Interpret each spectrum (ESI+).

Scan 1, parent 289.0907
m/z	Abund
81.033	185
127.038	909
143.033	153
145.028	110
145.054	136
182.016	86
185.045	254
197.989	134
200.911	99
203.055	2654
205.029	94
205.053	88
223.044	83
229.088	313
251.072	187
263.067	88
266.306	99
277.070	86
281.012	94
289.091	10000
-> Likely formula C10H18O8 ([M+Na]+, ion C10H18NaO8+). Retention 0.4 min.
Possible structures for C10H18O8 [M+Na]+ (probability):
- CC(C)(OC1OC(CO)C(O)C(O)C1O)C(=O)O 0.50
- not listed 0.50
Assigned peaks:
- 81.033: C5H5O+
- 127.038: C6H7O3+
- 143.033: C6H7O4+
- 145.028: C9H5O2+
- 185.045: C8H9O5+
- 203.055: C8H11O6+ (loss of C2H7NaO2)
- 251.072: C7H16NaO8+ (loss of C3H2)
- 289.091: precursor

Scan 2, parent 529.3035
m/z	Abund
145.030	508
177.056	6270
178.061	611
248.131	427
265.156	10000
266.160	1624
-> Composition C28H41N4O6+; not identified further. Class: Cinnamic acids and derivatives. Retention 1.5 min.
Assigned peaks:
- 177.056: C10H9O3+
- 265.156: C14H21N2O3+

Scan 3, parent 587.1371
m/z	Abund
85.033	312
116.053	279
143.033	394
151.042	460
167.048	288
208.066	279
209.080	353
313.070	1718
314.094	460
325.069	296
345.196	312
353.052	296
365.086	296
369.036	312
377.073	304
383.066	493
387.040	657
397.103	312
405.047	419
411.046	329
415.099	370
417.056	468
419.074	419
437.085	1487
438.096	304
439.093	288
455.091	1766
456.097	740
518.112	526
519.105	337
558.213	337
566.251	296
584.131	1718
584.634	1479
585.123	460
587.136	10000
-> Composition C26H28NaO14+; not identified further. Retention 2.3 min.
Possible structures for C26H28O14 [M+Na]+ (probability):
- O=c1cc(-c2ccc(O)cc2)oc2c(C3OC(CO)C(O)C(O)C3OC3OC(CO)C(O)C3O)c(O)cc(O)c12 0.07
- Isovitexin 2''-O-arabinoside, O=c1cc(-c2ccc(O)cc2)oc2cc(O)c(C3OC(CO)C(O)C(O)C3OC3OCC(O)C(O)C3O)c(O)c12 0.04
- O=c1cc(-c2ccc(O)cc2)oc2c(C3OC(CO)C(O)C(O)C3OC3OCC(O)C(O)C3O)c(O)cc(O)c12 0.03
- not listed 0.86
Assigned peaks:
- 167.048: C12H7O+
- 353.052: C15H13O10+
- 377.073: C14H17O12+
- 405.047: C18H13O11+
- 417.056: C23H13O8+
- 455.091: C21H20NaO10+
- 519.105: C22H24NaO13+ (loss of C4H4O)
- 587.136: precursor

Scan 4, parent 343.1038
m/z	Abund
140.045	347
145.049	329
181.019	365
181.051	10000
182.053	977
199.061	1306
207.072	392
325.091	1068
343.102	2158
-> Composition C15H19O9+; not identified further. Retention 2.3 min.
Assigned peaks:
- 181.051: C9H9O4+
- 199.061: C9H11O5+
- 325.091: C15H17O8+ (loss of H2O)
- 343.102: precursor

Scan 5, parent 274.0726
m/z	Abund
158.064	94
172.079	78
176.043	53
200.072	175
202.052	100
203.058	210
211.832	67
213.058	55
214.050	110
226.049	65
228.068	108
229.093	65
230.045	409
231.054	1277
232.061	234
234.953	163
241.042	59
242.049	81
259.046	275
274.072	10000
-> Likely formula C14H11NO5 ([M+H]+, ion C14H12NO5+). Retention 3.5 min.
Assigned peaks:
- 214.050: C12H8NO3+ (loss of C2H4O2)
- 226.049: C13H8NO3+ (loss of CH4O2)
- 230.045: C12H8NO4+ (loss of C2H4O)
- 232.061: C12H10NO4+ (loss of C2H2O)
- 274.072: precursor

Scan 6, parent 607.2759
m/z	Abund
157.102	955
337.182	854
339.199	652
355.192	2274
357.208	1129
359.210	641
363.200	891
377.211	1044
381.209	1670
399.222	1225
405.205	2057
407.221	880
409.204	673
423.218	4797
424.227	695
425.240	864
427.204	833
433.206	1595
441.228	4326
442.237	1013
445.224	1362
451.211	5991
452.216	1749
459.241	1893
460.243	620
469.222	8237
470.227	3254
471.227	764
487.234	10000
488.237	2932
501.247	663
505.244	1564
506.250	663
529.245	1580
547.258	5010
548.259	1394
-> Likely formula C31H42O12 ([M+H]+, ion C31H43O12+). Retention 3.7 min.
Assigned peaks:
- 157.102: C12H13+
- 339.199: C15H31O8+
- 355.192: C22H27O4+
- 357.208: C22H29O4+
- 363.200: C17H31O8+
- 377.211: C25H29O3+
- 381.209: C17H33O9+
- 399.222: C17H35O10+
- 407.221: C26H31O4+
- 409.204: C18H33O10+
- 425.240: C19H37O10+
- 433.206: C20H33O10+
- 441.228: C26H33O6+
- 445.224: C25H33O7+
- 469.222: C27H33O7+
- 487.234: C27H35O8+
- 501.247: C28H37O8+
- 505.244: C27H37O9+
- 529.245: C29H37O9+ (loss of C2H6O3)
- 547.258: C29H39O10+ (loss of C2H4O2)

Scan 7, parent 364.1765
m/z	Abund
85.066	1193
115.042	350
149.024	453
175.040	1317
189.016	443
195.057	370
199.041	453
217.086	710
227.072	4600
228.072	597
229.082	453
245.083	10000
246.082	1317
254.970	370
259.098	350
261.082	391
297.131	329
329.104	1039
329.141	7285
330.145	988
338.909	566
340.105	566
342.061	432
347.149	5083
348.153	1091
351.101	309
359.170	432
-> Composition C19H26NO6+; not identified further. Class: Coumarins and derivatives. Retention 5.9 min.
Assigned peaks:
- 85.066: C5H9O+
- 149.024: C8H5O3+
- 175.040: C10H7O3+
- 217.086: C13H13O3+
- 347.149: C19H23O6+ (loss of NH3)

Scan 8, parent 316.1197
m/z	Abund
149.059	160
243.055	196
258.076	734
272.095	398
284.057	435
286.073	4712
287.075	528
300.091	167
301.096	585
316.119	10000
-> Likely formula C17H17NO5 ([M+H]+, ion C17H18NO5+). Class: Quinolines and derivatives. Retention 6.0 min.
Assigned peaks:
- 258.076: C14H12NO4+ (loss of C3H6O)
- 286.073: C15H12NO5+ (loss of C2H6)
- 316.119: precursor

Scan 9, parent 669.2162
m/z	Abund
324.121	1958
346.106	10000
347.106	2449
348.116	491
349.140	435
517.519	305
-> Composition C38H34N2NaO8+; not identified further. Retention 6.6 min.

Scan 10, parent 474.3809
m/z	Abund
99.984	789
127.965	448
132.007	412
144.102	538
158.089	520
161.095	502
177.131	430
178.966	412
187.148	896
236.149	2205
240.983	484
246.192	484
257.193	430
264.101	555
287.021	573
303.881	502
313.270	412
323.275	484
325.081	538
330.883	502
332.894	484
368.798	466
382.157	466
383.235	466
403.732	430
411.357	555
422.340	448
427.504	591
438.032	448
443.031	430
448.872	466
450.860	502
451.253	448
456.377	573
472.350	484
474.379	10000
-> lyso-DGTS or lyso-DGTA betaine lipid; LDGTS 16:0; C26H51NO6; [M+H]+. Retention 7.8 min.
Assigned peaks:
- 144.102: C7H14NO2+
- 161.095: C11H13O+
- 187.148: C14H19+
- 236.149: C10H22NO5+
- 474.379: precursor

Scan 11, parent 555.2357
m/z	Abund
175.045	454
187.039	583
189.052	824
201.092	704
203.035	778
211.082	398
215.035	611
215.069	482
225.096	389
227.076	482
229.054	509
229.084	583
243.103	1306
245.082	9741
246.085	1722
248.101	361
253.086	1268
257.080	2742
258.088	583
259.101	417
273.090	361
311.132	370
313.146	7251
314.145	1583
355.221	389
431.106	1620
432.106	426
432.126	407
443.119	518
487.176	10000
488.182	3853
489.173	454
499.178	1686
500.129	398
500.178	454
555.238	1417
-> Likely formula C34H34O7 ([M+H]+, ion C34H35O7+). Retention 9.5 min.
Assigned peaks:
- 187.039: C11H7O3+
- 201.092: C13H13O2+
- 203.035: C11H7O4+
- 215.035: C12H7O4+
- 215.069: C13H11O3+
- 229.084: C14H13O3+
- 243.103: C15H15O3+
- 245.082: C14H13O4+
- 253.086: C16H13O3+
- 257.080: C15H13O4+
- 487.176: C29H27O7+ (loss of C5H8)
- 489.173: C32H25O5+ (loss of C2H10O2)
- 499.178: C30H27O7+ (loss of C4H8)
- 555.238: precursor

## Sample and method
Species: Citrus sinensis
MS platform: maXis 4G
Preparation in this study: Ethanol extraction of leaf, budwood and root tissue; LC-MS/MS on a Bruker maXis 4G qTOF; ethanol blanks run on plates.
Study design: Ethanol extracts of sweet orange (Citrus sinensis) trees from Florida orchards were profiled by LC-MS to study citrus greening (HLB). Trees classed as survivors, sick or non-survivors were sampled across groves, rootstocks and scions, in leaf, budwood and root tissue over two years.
Sample: setting: orchard grove; strain: Hamlin scion; extract: ethanol; material: Budwood; health: Sick; genotype: rootstock Swingle; disease rating: 3.5
Title: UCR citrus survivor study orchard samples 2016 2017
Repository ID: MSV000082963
